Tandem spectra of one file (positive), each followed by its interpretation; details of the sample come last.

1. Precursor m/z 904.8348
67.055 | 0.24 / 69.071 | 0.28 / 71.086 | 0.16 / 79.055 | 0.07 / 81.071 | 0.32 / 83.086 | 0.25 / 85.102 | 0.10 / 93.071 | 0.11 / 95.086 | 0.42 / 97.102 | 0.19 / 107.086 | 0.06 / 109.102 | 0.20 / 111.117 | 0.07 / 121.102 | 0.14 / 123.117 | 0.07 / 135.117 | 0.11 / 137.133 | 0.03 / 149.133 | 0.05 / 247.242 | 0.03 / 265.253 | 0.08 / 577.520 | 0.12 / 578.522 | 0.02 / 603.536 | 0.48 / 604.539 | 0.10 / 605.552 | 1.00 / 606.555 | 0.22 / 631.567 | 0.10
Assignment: Lipid: TG 54:2 (C57H106O6, [M+NH4]+). It comes off at 822 s.
Assigned peaks: 67.055: C5H7+; 69.071: C5H9+; 71.086: C5H11+; 79.055: C6H7+; 81.071: C6H9+; 83.086: C6H11+; 85.102: C6H13+; 93.071: C7H9+; 95.086: C7H11+; 97.102: C7H13+; 107.086: C8H11+; 109.102: C8H13+; 111.117: C8H15+; 121.102: C9H13+; 123.117: C9H15+; 135.117: C10H15+; 149.133: C11H17+; 265.253: C18H33O+; 577.520: C37H69O4+; 603.536: C39H71O4+; 605.552: C39H73O4+; 631.567: C41H75O4+

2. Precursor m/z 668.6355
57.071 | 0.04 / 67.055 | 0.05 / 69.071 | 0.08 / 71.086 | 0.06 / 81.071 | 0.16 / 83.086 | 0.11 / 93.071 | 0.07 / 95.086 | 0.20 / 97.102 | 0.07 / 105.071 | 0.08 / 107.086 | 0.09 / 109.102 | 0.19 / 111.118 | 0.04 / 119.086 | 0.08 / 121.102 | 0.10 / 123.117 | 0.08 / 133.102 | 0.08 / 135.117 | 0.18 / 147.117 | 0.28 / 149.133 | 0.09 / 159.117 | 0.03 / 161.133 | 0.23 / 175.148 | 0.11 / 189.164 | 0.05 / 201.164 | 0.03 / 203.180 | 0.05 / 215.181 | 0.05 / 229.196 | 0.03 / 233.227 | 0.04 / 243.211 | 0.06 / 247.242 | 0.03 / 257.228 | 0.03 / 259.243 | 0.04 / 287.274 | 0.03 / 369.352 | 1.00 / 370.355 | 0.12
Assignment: CE 18:1, C45H78O2, [M+NH4]+; cholesteryl ester by its class-specific fragments. The chain is known only by its carbons and double bonds. It comes off at 824 s.
Assigned peaks: 67.055: C5H7+; 69.071: C5H9+; 71.086: C5H11+; 81.071: C6H9+; 83.086: C6H11+; 93.071: C7H9+; 95.086: C7H11+; 97.102: C7H13+; 105.071: C8H9+; 107.086: C8H11+; 109.102: C8H13+; 111.118: C8H15+; 119.086: C9H11+; 121.102: C9H13+; 123.117: C9H15+; 133.102: C10H13+; 135.117: C10H15+; 147.117: C11H15+; 149.133: C11H17+; 161.133: C12H17+; 175.148: C13H19+; 189.164: C14H21+; 203.180: C15H23+; 215.181: C16H23+; 243.211: C18H27+; 369.352: C27H45+

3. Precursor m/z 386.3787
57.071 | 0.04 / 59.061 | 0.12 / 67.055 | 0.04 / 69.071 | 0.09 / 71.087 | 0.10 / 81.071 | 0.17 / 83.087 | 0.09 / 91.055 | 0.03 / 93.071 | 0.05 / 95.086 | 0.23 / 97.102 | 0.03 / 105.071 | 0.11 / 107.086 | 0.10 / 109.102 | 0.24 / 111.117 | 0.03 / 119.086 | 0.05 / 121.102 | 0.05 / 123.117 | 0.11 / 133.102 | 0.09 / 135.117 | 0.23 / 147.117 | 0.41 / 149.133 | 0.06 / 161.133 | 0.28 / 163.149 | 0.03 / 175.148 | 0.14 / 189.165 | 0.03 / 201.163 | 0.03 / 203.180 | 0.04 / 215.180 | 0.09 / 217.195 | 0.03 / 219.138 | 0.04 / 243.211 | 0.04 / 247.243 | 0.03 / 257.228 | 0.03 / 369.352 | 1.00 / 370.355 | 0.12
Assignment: Composition C27H48N+; not identified further. Class: Steroids and steroid derivatives. It comes off at 827 s.
Assigned peaks: 69.071: C5H9+; 71.087: C5H11+; 81.071: C6H9+; 83.087: C6H11+; 93.071: C7H9+; 95.086: C7H11+; 105.071: C8H9+; 107.086: C8H11+; 109.102: C8H13+; 119.086: C9H11+; 121.102: C9H13+; 123.117: C9H15+; 133.102: C10H13+; 135.117: C10H15+; 147.117: C11H15+; 149.133: C11H17+; 161.133: C12H17+; 175.148: C13H19+; 203.180: C15H23+; 215.180: C16H23+; 369.352: C27H45+

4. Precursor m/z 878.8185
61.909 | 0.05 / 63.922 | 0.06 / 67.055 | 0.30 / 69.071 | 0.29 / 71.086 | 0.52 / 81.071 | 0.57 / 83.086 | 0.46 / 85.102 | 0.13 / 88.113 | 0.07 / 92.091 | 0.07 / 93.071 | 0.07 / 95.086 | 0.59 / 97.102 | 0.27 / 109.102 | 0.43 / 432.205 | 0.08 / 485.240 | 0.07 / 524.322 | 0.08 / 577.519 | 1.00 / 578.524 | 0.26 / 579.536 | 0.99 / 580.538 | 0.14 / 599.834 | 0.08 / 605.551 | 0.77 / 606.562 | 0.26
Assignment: [M+NH4]+ of TG 52:1, C55H104O6 (rule-based lipid annotation). It comes off at 828 s.
Assigned peaks: 67.055: C5H7+; 69.071: C5H9+; 71.086: C5H11+; 81.071: C6H9+; 83.086: C6H11+; 85.102: C6H13+; 88.113: C5H14N+; 93.071: C7H9+; 95.086: C7H11+; 97.102: C7H13+; 109.102: C8H13+; 579.536: C37H71O4+; 605.551: C39H73O4+

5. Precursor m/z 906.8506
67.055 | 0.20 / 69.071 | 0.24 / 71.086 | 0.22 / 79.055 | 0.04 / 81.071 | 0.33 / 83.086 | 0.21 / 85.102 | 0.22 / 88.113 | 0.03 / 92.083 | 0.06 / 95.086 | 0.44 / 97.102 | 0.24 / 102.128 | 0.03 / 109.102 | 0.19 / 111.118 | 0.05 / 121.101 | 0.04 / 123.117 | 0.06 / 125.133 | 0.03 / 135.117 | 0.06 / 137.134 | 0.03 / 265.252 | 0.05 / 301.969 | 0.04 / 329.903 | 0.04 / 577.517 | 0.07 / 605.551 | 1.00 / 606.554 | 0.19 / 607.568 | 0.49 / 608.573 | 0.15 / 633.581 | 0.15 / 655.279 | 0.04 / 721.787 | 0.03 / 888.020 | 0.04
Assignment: [M+NH4]+ of TG 54:1, C57H108O6 (rule-based lipid annotation). Sum composition; the individual chains are not resolved. It comes off at 838 s.
Assigned peaks: 67.055: C5H7+; 69.071: C5H9+; 71.086: C5H11+; 81.071: C6H9+; 83.086: C6H11+; 85.102: C6H13+; 95.086: C7H11+; 97.102: C7H13+; 109.102: C8H13+; 111.118: C8H15+; 123.117: C9H15+; 135.117: C10H15+; 605.551: C39H73O4+; 607.568: C39H75O4+

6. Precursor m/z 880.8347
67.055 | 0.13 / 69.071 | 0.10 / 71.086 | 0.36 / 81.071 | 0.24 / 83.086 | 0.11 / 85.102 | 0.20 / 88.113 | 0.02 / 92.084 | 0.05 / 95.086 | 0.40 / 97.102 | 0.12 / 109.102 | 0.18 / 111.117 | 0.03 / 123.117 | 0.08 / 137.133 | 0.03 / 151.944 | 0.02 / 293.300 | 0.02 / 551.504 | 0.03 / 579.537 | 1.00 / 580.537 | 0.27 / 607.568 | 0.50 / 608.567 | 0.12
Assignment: Lipid: TG 52:0 (C55H106O6, [M+NH4]+). It comes off at 838 s.
Assigned peaks: 67.055: C5H7+; 69.071: C5H9+; 71.086: C5H11+; 81.071: C6H9+; 83.086: C6H11+; 85.102: C6H13+; 95.086: C7H11+; 97.102: C7H13+; 109.102: C8H13+; 123.117: C9H15+; 579.537: C37H71O4+; 607.568: C39H75O4+; 608.567: C38H74NO4+

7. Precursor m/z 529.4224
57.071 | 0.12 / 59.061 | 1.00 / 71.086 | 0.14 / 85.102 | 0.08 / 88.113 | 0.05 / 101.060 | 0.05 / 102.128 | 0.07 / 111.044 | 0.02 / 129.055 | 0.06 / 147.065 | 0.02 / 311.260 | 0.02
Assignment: Composition C29H57N2O6+; not identified further. Another ion of the same compound would help confirm this. It comes off at 918 s.
Assigned peaks: 57.071: C4H9+; 59.061: C2H7N2+; 71.086: C5H11+; 85.102: C6H13+; 88.113: C5H14N+; 101.060: C5H9O2+; 102.128: C6H16N+; 129.055: C6H9O3+

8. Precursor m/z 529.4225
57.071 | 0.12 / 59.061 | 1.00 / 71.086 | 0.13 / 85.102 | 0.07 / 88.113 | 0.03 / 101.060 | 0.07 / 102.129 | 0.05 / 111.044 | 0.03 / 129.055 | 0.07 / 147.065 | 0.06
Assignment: Composition C29H57N2O6+; not identified further. Another ion of the same compound would help confirm this. It comes off at 939 s.
Assigned peaks: 57.071: C4H9+; 59.061: C2H7N2+; 71.086: C5H11+; 85.102: C6H13+; 101.060: C5H9O2+; 102.129: C6H16N+; 129.055: C6H9O3+; 147.065: C6H11O4+

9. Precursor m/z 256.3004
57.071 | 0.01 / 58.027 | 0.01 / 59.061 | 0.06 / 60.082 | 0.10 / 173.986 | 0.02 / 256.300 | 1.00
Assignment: Composition C17H38N+; not identified further. Class: Organonitrogen compounds. It comes off at 1040 s.
Assigned peaks: 57.071: C4H9+; 60.082: C3H10N+; 256.300: precursor

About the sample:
Organism: Homo sapiens
Extract: chloroform/methanol (2:1)
Method: positive mode (ESI+)
Material: plasma
Data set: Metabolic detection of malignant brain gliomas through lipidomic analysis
